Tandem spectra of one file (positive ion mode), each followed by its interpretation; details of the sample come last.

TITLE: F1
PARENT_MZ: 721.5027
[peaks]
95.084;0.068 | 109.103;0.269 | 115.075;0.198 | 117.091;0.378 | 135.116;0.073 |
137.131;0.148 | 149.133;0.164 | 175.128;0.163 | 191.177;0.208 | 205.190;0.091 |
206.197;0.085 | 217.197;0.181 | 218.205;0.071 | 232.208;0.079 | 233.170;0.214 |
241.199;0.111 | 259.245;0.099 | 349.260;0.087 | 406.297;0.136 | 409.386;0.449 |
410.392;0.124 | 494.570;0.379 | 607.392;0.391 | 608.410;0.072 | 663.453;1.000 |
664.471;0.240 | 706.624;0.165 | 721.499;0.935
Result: No annotation. It comes off at 1126 s.

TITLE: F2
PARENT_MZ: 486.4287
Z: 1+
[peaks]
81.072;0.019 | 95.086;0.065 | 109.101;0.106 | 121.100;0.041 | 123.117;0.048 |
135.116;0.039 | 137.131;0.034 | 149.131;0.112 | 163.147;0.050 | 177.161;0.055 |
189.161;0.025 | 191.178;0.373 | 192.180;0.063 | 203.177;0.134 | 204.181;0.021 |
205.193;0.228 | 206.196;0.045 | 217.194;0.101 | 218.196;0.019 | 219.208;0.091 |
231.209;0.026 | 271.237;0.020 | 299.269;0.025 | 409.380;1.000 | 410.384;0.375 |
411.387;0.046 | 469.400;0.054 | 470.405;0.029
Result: C32H56NO2+; most likely C32H52O2 as [M+NH4]+. No structure assigned. Class: Prenol lipids. It comes off at 1105 s.
Annotated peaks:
  95.086 C7H11+
  109.101 C8H13+
  121.100 C9H13+
  123.117 C9H15+
  149.131 C11H17+
  163.147 C12H19+
  177.161 C13H21+
  191.178 C14H23+
  203.177 C15H23+
  205.193 C15H25+
  217.194 C16H25+
  409.380 C30H49+ (C2H7NO2 lost)
  469.400 C32H53O2+ (NH3 lost)
Structure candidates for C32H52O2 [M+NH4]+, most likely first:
  lupeol acetate, C=C(C)C1CCC2(C)CCC3(C)C(CCC4C5(C)CCC(OC(C)=O)C(C)(C)C5CCC43C)C12: 0.19
  taraxasterol acetate, C=C1CCC2(C)CCC3(C)C(CCC4C5(C)CCC(OC(C)=O)C(C)(C)C5CCC43C)C2C1C: 0.12
  Germanicol acetate, CC(=O)OC1CCC2(C)C(CCC3(C)C2CCC2C4=CC(C)(C)CCC4(C)CCC23C)C1(C)C: 0.09
  not listed: 0.60

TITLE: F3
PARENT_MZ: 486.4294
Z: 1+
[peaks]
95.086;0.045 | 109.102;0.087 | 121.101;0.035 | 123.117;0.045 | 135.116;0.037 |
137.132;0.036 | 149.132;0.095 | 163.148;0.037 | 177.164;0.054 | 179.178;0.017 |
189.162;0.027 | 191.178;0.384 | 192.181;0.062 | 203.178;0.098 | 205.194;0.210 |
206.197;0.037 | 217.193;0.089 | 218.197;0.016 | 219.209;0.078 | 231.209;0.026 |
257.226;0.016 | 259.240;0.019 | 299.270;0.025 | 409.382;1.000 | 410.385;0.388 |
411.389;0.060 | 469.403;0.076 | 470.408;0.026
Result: Composition C32H56NO2+; not identified further. Class: Prenol lipids. It comes off at 1106 s.
Annotated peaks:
  95.086 C7H11+
  109.102 C8H13+
  123.117 C9H15+
  149.132 C11H17+
  177.164 C13H21+
  191.178 C14H23+
  203.178 C15H23+
  205.194 C15H25+
  217.193 C16H25+
  219.209 C16H27+
  409.382 C30H49+ (C2H7NO2 lost)
  469.403 C32H53O2+ (NH3 lost)

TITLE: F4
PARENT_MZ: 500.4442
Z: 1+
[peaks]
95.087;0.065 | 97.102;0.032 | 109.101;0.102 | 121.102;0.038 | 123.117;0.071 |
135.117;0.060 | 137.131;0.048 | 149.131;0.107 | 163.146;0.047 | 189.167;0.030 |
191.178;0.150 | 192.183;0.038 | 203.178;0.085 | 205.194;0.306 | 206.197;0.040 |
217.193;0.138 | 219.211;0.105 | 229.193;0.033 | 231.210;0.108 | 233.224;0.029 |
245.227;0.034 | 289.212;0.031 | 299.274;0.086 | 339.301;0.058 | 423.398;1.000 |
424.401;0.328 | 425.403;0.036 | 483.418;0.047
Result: C33H58NO2+; most likely C33H54O2 as [M+NH4]+. No structure assigned. It comes off at 1134 s.
Annotated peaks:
  95.087 C7H11+
  109.101 C8H13+
  123.117 C9H15+
  135.117 C10H15+
  137.131 C10H17+
  149.131 C11H17+
  191.178 C14H23+
  203.178 C15H23+
  205.194 C15H25+
  217.193 C16H25+
  219.211 C16H27+
  231.210 C17H27+
  299.274 C22H35+
  339.301 C25H39+ (C8H19NO2 lost)
  423.398 C31H51+ (C2H7NO2 lost)
  483.418 C33H55O2+ (NH3 lost)

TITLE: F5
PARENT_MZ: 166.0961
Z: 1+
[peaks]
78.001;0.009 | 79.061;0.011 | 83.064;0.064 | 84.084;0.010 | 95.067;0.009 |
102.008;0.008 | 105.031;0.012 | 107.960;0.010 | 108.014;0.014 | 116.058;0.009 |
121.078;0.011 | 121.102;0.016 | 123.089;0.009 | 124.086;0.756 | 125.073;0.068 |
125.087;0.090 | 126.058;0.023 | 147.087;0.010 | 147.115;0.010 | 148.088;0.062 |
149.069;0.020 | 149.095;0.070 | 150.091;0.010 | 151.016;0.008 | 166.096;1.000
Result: C8H12N3O+; most likely C8H11N3O as [M+H]+. No structure assigned. Class: Organonitrogen compounds. It comes off at 1129 s.
Annotated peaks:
  124.086 C6H10N3+ (C2H2O lost)
  125.073 C6H9N2O+ (C2H3N lost)
  148.088 C8H10N3+ (H2O lost)
  166.096 precursor
Structure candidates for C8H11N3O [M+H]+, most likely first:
  N-(4,6-dimethylpyrimidin-2-yl)acetamide, CC(=O)Nc1nc(C)cc(C)n1: 0.05
  N-(2,5-dimethylpyrimidin-4-yl)acetamide, CC(=O)Nc1nc(C)ncc1C (in silico): 0.05
  not listed: 0.90

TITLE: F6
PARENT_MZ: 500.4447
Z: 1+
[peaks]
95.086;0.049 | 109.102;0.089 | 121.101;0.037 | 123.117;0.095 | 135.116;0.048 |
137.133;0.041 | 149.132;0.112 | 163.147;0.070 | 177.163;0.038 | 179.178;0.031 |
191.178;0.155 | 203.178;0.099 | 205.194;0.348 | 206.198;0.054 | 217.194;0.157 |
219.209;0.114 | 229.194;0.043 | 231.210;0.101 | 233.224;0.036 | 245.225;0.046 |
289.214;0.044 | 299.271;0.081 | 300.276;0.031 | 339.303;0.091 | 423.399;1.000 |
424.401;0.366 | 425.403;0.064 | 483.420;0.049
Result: C33H58NO2+; most likely C33H54O2 as [M+NH4]+. No structure assigned. It comes off at 1135 s.
Annotated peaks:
  95.086 C7H11+
  109.102 C8H13+
  123.117 C9H15+
  135.116 C10H15+
  137.133 C10H17+
  149.132 C11H17+
  163.147 C12H19+
  191.178 C14H23+
  203.178 C15H23+
  205.194 C15H25+
  217.194 C16H25+
  219.209 C16H27+
  229.194 C17H25+
  231.210 C17H27+
  245.225 C18H29+
  289.214 C19H29O2+
  299.271 C22H35+
  339.303 C25H39+ (C8H19NO2 lost)
  423.399 C31H51+ (C2H7NO2 lost)
  483.420 C33H55O2+ (NH3 lost)

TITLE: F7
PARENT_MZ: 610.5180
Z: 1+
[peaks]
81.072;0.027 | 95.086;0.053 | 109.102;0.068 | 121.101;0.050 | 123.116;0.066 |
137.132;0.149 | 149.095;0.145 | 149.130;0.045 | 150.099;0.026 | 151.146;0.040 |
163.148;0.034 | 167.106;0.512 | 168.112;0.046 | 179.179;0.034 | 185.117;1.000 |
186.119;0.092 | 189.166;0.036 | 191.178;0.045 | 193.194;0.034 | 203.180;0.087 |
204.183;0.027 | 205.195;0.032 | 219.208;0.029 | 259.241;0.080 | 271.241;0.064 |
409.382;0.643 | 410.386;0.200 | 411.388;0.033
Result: C40H68NO3+; most likely C40H64O3 as [M+NH4]+. No structure assigned. It comes off at 1121 s.
Annotated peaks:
  95.086 C7H11+
  109.102 C8H13+
  121.101 C9H13+
  123.116 C9H15+
  137.132 C10H17+
  149.095 C10H13O+
  167.106 C10H15O2+
  185.117 C10H17O3+
  191.178 C14H23+
  203.180 C15H23+
  259.241 C19H31+
  271.241 C20H31+
  409.382 C30H49+

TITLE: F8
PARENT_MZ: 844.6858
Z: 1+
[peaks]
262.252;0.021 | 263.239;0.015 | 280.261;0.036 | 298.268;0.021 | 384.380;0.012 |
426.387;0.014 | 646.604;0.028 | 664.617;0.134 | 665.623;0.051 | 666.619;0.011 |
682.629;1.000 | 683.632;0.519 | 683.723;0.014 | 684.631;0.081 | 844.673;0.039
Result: C48H94NO10+; most likely C48H93NO10 as [M+H]+. No structure assigned. It comes off at 1096 s.
Annotated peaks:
  664.617 C42H82NO4+ (C6H12O6 lost)
  682.629 C42H84NO5+ (C6H10O5 lost)
  683.632 C46H83O3+ (C2H11NO7 lost)
  684.631 C45H82NO3+ (C3H12O7 lost)

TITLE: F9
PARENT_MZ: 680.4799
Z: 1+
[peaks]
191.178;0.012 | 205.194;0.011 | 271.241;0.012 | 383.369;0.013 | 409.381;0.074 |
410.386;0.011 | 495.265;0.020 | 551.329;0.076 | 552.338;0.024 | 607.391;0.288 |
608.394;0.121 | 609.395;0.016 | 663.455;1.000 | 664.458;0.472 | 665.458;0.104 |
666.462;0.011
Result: Composition C42H67NO4P+; not identified further. This ion alone may not settle the call. It comes off at 1124 s.
Annotated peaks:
  409.381 C30H49+
  551.329 C34H48O4P+ (C8H19N lost)
  607.391 C38H56O4P+ (C4H11N lost)
  663.455 C42H64O4P+ (NH3 lost)

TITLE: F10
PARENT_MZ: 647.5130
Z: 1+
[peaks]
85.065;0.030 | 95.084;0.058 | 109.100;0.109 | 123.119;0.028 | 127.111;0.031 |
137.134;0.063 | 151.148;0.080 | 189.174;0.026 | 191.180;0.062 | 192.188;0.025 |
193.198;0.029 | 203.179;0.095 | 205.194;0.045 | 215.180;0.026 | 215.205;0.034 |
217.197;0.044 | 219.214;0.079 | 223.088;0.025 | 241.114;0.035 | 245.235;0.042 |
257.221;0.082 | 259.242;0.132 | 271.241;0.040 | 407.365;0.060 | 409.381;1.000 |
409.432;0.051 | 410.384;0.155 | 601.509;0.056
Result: Composition C42H67N2O3+; not identified further. This ion alone may not settle the call. It comes off at 1136 s.
Annotated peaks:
  95.084 C7H11+
  109.100 C8H13+
  151.148 C11H19+
  191.180 C14H23+
  203.179 C15H23+
  205.194 C15H25+
  217.197 C16H25+
  257.221 C14H29N2O2+
  259.242 C19H31+
  601.509 C41H65N2O+ (CH2O2 lost)

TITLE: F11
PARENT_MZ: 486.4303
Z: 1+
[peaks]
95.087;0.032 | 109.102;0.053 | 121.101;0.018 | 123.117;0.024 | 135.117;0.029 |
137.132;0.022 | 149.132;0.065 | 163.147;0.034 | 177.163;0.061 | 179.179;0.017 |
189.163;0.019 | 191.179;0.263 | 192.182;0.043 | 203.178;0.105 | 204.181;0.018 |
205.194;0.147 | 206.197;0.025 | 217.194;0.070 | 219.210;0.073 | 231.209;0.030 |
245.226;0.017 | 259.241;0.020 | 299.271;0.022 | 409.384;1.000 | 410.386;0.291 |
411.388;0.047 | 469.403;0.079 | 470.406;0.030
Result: C32H56NO2+; most likely C32H52O2 as [M+NH4]+. No structure assigned. Class: Prenol lipids. It comes off at 1109 s.
Annotated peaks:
  109.102 C8H13+
  149.132 C11H17+
  177.163 C13H21+
  191.179 C14H23+
  203.178 C15H23+
  205.194 C15H25+
  217.194 C16H25+
  219.210 C16H27+
  409.384 C30H49+ (C2H7NO2 lost)
  469.403 C32H53O2+ (NH3 lost)
Structure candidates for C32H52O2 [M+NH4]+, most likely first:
  lupeol acetate, C=C(C)C1CCC2(C)CCC3(C)C(CCC4C5(C)CCC(OC(C)=O)C(C)(C)C5CCC43C)C12: 0.19
  taraxasterol acetate, C=C1CCC2(C)CCC3(C)C(CCC4C5(C)CCC(OC(C)=O)C(C)(C)C5CCC43C)C2C1C: 0.12
  Germanicol acetate, CC(=O)OC1CCC2(C)C(CCC3(C)C2CCC2C4=CC(C)(C)CCC4(C)CCC23C)C1(C)C: 0.09
  not listed: 0.60

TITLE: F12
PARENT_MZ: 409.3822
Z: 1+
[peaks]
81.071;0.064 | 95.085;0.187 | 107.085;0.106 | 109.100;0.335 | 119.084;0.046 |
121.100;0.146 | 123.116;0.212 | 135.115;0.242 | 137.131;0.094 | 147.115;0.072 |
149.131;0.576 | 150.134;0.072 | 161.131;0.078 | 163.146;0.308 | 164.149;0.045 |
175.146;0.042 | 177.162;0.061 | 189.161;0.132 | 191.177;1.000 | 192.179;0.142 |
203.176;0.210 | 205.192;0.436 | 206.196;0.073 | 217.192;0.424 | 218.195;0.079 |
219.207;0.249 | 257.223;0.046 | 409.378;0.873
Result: Composition C30H49+; not identified further. It comes off at 1099 s.
Annotated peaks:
  81.071 C6H9+
  95.085 C7H11+
  107.085 C8H11+
  109.100 C8H13+
  119.084 C9H11+
  121.100 C9H13+
  123.116 C9H15+
  135.115 C10H15+
  137.131 C10H17+
  147.115 C11H15+
  149.131 C11H17+
  161.131 C12H17+
  175.146 C13H19+
  177.162 C13H21+
  191.177 C14H23+
  257.223 C19H29+ (C11H20 lost)
  409.378 precursor
Structure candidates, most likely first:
  beta-amyrin, CC1(C)CCC2(C)CCC3(C)C(=CCC4C5(C)CCC(O)C(C)(C)C5CCC43C)C2C1 as [M+H-H2O]+: 0.07
  Dammarenediol II, CC(C)=CCCC(C)(O)C1CCC2(C)C1CCC1C3(C)CCC(O)C(C)(C)C3CCC12C as [M+H-2H2O]+: 0.06
  not listed: 0.87

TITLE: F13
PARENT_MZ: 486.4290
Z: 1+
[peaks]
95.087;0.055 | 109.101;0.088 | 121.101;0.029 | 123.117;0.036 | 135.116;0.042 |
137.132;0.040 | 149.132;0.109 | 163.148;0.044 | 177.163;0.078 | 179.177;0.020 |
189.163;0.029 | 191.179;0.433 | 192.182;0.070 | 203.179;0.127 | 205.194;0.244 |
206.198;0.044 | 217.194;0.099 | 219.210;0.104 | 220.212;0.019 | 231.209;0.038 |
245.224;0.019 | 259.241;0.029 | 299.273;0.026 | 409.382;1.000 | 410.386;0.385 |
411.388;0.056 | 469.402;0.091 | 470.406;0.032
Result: Composition C32H56NO2+; not identified further. It comes off at 1107 s.
Annotated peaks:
  95.087 C7H11+
  109.101 C8H13+
  135.116 C10H15+
  137.132 C10H17+
  149.132 C11H17+
  163.148 C12H19+
  177.163 C13H21+
  191.179 C14H23+
  203.179 C15H23+
  205.194 C15H25+
  217.194 C16H25+
  219.210 C16H27+
  409.382 C30H49+ (C2H7NO2 lost)
  469.402 C32H53O2+ (NH3 lost)

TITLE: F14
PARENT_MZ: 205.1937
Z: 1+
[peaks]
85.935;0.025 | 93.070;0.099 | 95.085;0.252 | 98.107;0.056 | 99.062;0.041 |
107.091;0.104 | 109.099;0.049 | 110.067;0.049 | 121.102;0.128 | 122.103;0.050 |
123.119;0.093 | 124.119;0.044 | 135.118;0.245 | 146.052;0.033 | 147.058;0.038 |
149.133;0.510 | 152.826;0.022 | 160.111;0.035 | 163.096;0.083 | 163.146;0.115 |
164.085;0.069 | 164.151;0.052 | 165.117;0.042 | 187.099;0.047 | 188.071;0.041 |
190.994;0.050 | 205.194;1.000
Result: Composition C15H25+; not identified further. It comes off at 1114 s.
Annotated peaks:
  93.070 C7H9+ (C8H16 lost)
  95.085 C7H11+ (C8H14 lost)
  109.099 C8H13+ (C7H12 lost)
  121.102 C9H13+ (C6H12 lost)
  135.118 C10H15+ (C5H10 lost)
  149.133 C11H17+ (C4H8 lost)
  205.194 precursor

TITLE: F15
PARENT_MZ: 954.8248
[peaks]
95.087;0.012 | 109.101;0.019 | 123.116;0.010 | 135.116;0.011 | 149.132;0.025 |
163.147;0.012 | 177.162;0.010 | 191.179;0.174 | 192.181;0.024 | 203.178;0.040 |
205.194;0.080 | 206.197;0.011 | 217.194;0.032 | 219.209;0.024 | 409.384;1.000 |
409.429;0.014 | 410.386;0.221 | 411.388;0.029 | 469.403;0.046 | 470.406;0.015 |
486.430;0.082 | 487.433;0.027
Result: Not annotated. It comes off at 1111 s.

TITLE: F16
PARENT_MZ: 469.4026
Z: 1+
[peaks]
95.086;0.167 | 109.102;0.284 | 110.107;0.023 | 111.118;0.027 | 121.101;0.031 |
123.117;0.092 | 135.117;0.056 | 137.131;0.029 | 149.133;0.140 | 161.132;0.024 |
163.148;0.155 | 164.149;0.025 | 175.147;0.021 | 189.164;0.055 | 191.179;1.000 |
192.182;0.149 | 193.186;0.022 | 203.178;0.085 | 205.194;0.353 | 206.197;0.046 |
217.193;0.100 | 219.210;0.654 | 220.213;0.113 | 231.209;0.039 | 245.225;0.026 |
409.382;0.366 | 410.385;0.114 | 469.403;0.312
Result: C32H53O2+; most likely C32H52O2 as [M+H]+. No structure assigned. It comes off at 1108 s.
Annotated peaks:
  95.086 C7H11+
  109.102 C8H13+
  123.117 C9H15+
  135.117 C10H15+
  149.133 C11H17+
  163.148 C12H19+
  189.164 C14H21+
  191.179 C14H23+
  203.178 C15H23+
  205.194 C15H25+
  217.193 C16H25+
  219.210 C16H27+
  409.382 C30H49+ (C2H4O2 lost)
  469.403 precursor
Structure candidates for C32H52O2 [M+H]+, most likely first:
  beta-amyrin acetate, CC(=O)OC1CCC2(C)C(CCC3(C)C2CC=C2C4CC(C)(C)CCC4(C)CCC23C)C1(C)C: 0.07
  CC(=O)OC1CCC2(C)C(CCC3(C)C2CC=C2C4C(C)C(C)CCC4(C)CCC23C)C1(C)C: 0.07
  not listed: 0.86

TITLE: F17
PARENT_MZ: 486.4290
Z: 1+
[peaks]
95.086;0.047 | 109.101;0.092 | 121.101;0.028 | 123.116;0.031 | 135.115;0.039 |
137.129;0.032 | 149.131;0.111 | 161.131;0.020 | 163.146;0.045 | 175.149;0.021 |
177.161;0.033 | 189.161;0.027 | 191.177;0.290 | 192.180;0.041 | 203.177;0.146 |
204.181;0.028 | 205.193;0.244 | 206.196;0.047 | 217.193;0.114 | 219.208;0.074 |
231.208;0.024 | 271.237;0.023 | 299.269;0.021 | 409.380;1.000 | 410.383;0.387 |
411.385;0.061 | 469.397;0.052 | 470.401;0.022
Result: C32H56NO2+; most likely C32H52O2 as [M+NH4]+. No structure assigned. Class: Prenol lipids. It comes off at 1104 s.
Annotated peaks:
  95.086 C7H11+
  109.101 C8H13+
  149.131 C11H17+
  191.177 C14H23+
  203.177 C15H23+
  205.193 C15H25+
  217.193 C16H25+
  409.380 C30H49+ (C2H7NO2 lost)
Structure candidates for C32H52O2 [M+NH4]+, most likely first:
  lupeol acetate, C=C(C)C1CCC2(C)CCC3(C)C(CCC4C5(C)CCC(OC(C)=O)C(C)(C)C5CCC43C)C12: 0.19
  taraxasterol acetate, C=C1CCC2(C)CCC3(C)C(CCC4C5(C)CCC(OC(C)=O)C(C)(C)C5CCC43C)C2C1C: 0.12
  Germanicol acetate, CC(=O)OC1CCC2(C)C(CCC3(C)C2CCC2C4=CC(C)(C)CCC4(C)CCC23C)C1(C)C: 0.09
  not listed: 0.60

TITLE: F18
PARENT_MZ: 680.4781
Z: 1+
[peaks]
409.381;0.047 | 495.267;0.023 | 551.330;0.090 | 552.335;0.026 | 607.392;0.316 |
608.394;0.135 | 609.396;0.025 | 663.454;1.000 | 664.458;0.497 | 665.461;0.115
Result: Composition C42H67NO4P+; not identified further. This ion alone may not settle the call. It comes off at 1117 s.
Annotated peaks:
  409.381 C30H49+
  551.330 C34H48O4P+ (C8H19N lost)
  607.392 C38H56O4P+ (C4H11N lost)
  663.454 C42H64O4P+ (NH3 lost)

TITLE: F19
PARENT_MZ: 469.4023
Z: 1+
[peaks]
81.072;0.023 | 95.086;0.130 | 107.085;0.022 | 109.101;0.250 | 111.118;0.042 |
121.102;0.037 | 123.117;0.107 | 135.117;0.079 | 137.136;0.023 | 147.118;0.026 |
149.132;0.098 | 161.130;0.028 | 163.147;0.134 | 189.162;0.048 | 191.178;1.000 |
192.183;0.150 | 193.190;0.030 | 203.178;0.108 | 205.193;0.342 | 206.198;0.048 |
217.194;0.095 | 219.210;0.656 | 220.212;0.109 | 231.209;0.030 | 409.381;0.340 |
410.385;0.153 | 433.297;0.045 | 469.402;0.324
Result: C32H53O2+; most likely C32H52O2 as [M+H]+. No structure assigned. It comes off at 1106 s.
Annotated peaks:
  95.086 C7H11+
  109.101 C8H13+
  111.118 C8H15+
  123.117 C9H15+
  135.117 C10H15+
  149.132 C11H17+
  163.147 C12H19+
  189.162 C14H21+
  191.178 C14H23+
  203.178 C15H23+
  205.193 C15H25+
  217.194 C16H25+
  219.210 C16H27+
  409.381 C30H49+ (C2H4O2 lost)
  469.402 precursor
Structure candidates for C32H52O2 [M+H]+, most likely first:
  beta-amyrin acetate, CC(=O)OC1CCC2(C)C(CCC3(C)C2CC=C2C4CC(C)(C)CCC4(C)CCC23C)C1(C)C: 0.07
  CC(=O)OC1CCC2(C)C(CCC3(C)C2CC=C2C4C(C)C(C)CCC4(C)CCC23C)C1(C)C: 0.07
  not listed: 0.86

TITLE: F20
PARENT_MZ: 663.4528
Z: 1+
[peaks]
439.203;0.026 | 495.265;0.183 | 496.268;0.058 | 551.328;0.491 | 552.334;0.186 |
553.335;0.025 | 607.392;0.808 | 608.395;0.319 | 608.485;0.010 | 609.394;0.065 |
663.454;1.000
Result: [M+H]+, C42H63O4P, CC(C)(C)c1ccc(OP(=O)(Oc2ccc(C(C)(C)C)cc2C(C)(C)C)Oc2ccc(C(C)(C)C)cc2C(C)(C)C)c(C(C)(C)C)c1, Tris(2,4-di-tert-butylphenyl)phosphate [level 2] Possibly an in-source product of F18. It comes off at 1120 s.
Annotated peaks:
  439.203 C26H32O4P+
  495.265 C30H40O4P+ (C12H24 lost)
  551.328 C34H48O4P+ (C8H16 lost)
  607.392 C38H56O4P+ (C4H8 lost)
  663.454 precursor

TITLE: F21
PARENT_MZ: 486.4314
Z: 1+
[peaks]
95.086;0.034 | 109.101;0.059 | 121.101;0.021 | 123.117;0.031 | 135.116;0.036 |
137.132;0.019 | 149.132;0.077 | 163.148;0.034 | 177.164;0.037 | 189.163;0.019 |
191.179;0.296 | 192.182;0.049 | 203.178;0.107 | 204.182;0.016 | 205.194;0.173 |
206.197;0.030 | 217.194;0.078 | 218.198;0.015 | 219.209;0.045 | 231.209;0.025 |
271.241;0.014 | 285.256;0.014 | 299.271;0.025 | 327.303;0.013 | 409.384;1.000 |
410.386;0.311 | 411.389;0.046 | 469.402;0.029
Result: C32H56NO2+; most likely C32H52O2 as [M+NH4]+. No structure assigned. Class: Prenol lipids. It comes off at 1111 s.
Annotated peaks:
  109.101 C8H13+
  149.132 C11H17+
  191.179 C14H23+
  203.178 C15H23+
  205.194 C15H25+
  217.194 C16H25+
  219.209 C16H27+
  409.384 C30H49+ (C2H7NO2 lost)
Structure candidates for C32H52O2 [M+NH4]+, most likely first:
  lupeol acetate, C=C(C)C1CCC2(C)CCC3(C)C(CCC4C5(C)CCC(OC(C)=O)C(C)(C)C5CCC43C)C12: 0.19
  taraxasterol acetate, C=C1CCC2(C)CCC3(C)C(CCC4C5(C)CCC(OC(C)=O)C(C)(C)C5CCC43C)C2C1C: 0.12
  Germanicol acetate, CC(=O)OC1CCC2(C)C(CCC3(C)C2CCC2C4=CC(C)(C)CCC4(C)CCC23C)C1(C)C: 0.09
  not listed: 0.60

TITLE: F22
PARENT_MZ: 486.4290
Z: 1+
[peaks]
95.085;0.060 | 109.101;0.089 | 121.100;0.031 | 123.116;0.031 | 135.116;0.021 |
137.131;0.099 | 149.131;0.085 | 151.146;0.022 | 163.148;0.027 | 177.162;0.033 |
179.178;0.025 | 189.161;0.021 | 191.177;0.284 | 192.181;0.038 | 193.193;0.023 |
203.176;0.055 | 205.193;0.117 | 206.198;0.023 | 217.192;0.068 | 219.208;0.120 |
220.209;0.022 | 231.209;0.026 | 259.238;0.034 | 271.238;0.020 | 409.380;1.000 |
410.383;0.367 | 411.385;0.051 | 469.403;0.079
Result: C32H56NO2+; most likely C32H52O2 as [M+NH4]+. No structure assigned. Class: Prenol lipids. It comes off at 1094 s.
Annotated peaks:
  95.085 C7H11+
  109.101 C8H13+
  137.131 C10H17+
  149.131 C11H17+
  191.177 C14H23+
  205.193 C15H25+
  219.208 C16H27+
  409.380 C30H49+ (C2H7NO2 lost)
  469.403 C32H53O2+ (NH3 lost)
Structure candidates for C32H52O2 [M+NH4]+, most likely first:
  lupeol acetate, C=C(C)C1CCC2(C)CCC3(C)C(CCC4C5(C)CCC(OC(C)=O)C(C)(C)C5CCC43C)C12: 0.19
  taraxasterol acetate, C=C1CCC2(C)CCC3(C)C(CCC4C5(C)CCC(OC(C)=O)C(C)(C)C5CCC43C)C2C1C: 0.12
  Germanicol acetate, CC(=O)OC1CCC2(C)C(CCC3(C)C2CCC2C4=CC(C)(C)CCC4(C)CCC23C)C1(C)C: 0.09
  not listed: 0.60

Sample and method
Source given for the study: eudicotyledons
Mass spectrometer: Maxis II q-TOF
Preparation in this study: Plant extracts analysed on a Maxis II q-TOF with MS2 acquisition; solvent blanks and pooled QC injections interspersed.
Material: main branch
Dataset: Various plant parts
